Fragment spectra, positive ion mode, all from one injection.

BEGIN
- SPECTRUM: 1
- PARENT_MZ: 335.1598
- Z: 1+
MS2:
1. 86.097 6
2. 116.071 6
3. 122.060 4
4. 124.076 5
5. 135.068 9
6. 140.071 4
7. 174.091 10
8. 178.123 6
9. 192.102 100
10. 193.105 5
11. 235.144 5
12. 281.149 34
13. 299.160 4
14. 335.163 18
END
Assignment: The ion is C17H23N2O5+. Another ion of the same compound would help confirm this. Estimated probability 0.96. tR 0.6 min.

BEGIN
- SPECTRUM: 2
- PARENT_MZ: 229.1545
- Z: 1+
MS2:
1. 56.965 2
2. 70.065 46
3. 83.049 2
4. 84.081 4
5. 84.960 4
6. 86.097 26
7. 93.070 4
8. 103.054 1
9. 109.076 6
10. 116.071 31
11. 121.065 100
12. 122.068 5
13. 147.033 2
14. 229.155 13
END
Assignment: C11H21N2O3+; most likely C11H20N2O3 as [M+H]+. No structure assigned. Estimated probability 0.98. tR 0.6 min.
Structure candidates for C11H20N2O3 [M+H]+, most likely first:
  Leucylproline, CC(C)CC(N)C(=O)N1CCCC1C(=O)O, p=14%
  H-Ile-Pro-OH, CCC(C)C(N)C(=O)N1CCCC1C(=O)O, p=5%
  not listed, p=81%

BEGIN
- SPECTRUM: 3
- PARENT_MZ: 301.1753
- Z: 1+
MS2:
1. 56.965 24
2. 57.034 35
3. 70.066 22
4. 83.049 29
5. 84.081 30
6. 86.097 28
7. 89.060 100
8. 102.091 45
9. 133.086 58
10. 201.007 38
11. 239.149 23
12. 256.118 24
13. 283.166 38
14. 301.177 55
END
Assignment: Best ion formula, uncertain: C14H25N2O5+. Estimated probability 0.75. tR 0.7 min.

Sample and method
Organism or sample type: Homo sapiens
MS platform: Q Exactive
Study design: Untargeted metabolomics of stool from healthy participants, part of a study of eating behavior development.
Method: C18 RP-UHPLC, Q Exactive, positive mode
Material: stool
Clinical group: healthy
Extract: ethanol-water (9:1)
Project: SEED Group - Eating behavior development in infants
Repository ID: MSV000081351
